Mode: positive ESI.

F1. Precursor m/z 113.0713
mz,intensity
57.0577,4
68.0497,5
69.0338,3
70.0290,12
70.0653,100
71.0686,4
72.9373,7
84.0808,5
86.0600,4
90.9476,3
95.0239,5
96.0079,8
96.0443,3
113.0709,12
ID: Ion formula C5H9N2O+; adduct and structure open. Possibly formed in the source. tR 18 s.

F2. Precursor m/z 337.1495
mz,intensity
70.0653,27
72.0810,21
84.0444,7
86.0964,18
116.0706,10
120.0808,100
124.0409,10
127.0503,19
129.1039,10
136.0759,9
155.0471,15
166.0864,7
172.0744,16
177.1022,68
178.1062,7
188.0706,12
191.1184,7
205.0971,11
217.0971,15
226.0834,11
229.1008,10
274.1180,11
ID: Likely formula C15H20N4O5 ([M+H]+, ion C15H21N4O5+). tR 55 s.
Ranked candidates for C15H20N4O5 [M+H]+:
NCC(=O)NC(Cc1ccccc1)C(=O)NCC(=O)NCC(=O)O 0.51
other 0.49

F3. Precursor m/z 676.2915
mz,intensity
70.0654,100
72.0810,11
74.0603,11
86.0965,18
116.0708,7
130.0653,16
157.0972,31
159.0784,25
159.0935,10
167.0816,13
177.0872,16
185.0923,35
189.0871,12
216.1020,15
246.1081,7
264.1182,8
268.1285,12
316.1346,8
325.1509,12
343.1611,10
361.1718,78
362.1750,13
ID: Likely formula C30H41N7O11 ([M+H]+, ion C30H42N7O11+). Class: Polypeptides. tR 113 s.

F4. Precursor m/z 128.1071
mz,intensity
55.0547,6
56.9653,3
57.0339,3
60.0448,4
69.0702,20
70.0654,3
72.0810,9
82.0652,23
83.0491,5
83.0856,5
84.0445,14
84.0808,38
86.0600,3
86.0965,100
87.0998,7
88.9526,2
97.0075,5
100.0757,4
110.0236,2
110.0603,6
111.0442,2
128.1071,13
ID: Ion formula C7H14NO+; adduct and structure open. tR 117 s.
Ranked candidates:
3-Amino-5-methylhexanoic acid, CC(C)CC(N)CC(=O)O as [M+H-H2O]+ 0.24
4-butylazetidin-2-one, CCCCC1CC(=O)N1 as [M+H]+ 0.05
3-Amino-4-methylhexanoic acid, CCC(C)C(N)CC(=O)O as [M+H-H2O]+ 0.04
4-(2-methylpropyl)azetidin-2-one, CC(C)CC1CC(=O)N1 as [M+H]+ 0.03
other 0.64

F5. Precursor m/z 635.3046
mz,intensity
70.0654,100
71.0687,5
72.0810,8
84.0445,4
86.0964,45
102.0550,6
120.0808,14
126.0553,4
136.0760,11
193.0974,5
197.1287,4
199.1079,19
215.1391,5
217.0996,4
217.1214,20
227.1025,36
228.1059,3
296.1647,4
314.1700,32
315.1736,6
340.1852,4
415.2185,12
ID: Likely formula C29H42N6O10 ([M+H]+, ion C29H43N6O10+). Class: Polypeptides. tR 138 s.

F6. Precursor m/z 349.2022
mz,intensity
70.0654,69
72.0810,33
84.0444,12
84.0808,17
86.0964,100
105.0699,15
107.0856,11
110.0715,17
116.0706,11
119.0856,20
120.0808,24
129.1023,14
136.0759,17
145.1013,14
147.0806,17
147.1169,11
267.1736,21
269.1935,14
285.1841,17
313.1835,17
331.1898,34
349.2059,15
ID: Formula C21H24N4O ([M+H]+), rings plus double bonds: 12. No structure assigned. tR 143 s.

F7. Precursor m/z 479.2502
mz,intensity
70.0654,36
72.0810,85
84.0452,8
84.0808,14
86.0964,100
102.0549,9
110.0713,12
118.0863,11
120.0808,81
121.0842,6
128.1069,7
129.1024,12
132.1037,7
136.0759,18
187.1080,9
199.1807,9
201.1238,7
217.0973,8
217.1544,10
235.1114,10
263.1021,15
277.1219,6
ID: Likely formula C23H34N4O7 ([M+H]+, ion C23H35N4O7+). Class: Polypeptides. tR 151 s.
Ranked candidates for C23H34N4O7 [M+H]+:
CC(C)C(NC(=O)C(NC(=O)C(CC(=O)O)NC(=O)C(N)Cc1ccccc1)C(C)C)C(=O)O (in silico) 0.13
other 0.87

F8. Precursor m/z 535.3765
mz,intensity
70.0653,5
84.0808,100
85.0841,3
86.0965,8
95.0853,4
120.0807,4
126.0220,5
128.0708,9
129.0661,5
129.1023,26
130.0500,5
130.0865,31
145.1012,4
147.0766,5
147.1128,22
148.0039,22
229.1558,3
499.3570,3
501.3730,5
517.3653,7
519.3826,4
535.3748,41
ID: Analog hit: Lys-bMCA | CC(CCC(=O)NC(CCCCN)C(=O)O)C1CCC2C3C(O)C(O)C4CC(O)CCC4(C)C3CCC12C | [M+H]+ | delta -2.0157 | -H2. Ion C30H51N2O6+, neutral C30H50N2O6. Treat the relationship as a lead only. tR 198 s.

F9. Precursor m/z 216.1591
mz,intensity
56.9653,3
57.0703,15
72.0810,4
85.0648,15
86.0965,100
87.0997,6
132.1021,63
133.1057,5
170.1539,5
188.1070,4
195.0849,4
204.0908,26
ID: Level 3: related to the [M+H]+ ion of Leu-C7:0, CCCCCCC(=O)NC(CC(C)C)C(=O)O, with -C2H4 (-28.0313 Da). Formula C11H21NO3, [M+H]+. The formula is firmer than the structure. tR 205 s.

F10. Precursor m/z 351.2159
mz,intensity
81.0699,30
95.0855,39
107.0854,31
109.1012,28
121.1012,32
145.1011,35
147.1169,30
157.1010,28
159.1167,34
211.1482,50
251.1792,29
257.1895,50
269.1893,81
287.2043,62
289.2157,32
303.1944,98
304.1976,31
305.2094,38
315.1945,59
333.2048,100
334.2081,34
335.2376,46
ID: No annotation. tR 208 s.

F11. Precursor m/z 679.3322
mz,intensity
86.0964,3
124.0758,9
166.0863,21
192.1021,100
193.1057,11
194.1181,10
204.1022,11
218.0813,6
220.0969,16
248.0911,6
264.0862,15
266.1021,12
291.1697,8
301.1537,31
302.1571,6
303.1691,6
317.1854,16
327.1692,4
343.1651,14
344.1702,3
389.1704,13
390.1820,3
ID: Not annotated. tR 223 s.

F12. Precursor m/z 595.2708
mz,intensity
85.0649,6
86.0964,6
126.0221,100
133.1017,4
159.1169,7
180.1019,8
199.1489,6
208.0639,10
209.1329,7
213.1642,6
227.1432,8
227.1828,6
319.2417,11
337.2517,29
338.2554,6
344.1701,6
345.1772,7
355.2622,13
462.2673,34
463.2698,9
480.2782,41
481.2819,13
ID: Ion formula C26H47N2O9S2+; adduct and structure open. Another ion of the same compound would help confirm this. tR 230 s.

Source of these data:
Organism or sample type: Mus musculus
Instrument: Q-Exactive
Preparation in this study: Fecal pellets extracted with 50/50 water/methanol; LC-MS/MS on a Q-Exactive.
Sample: treatment: intermittent hypoxia (IHH); dose: 8 weeks; latitude and longitude as deposited: 32.84 N, 117.26 W; setting: In chamber; extract: 50/50 water/methanol; cage: 2; medium: high-fat diet; material: feces; time: collection 11; genotype: LDLR knockout
Dataset: Mouse Fecal Metabolites
Repository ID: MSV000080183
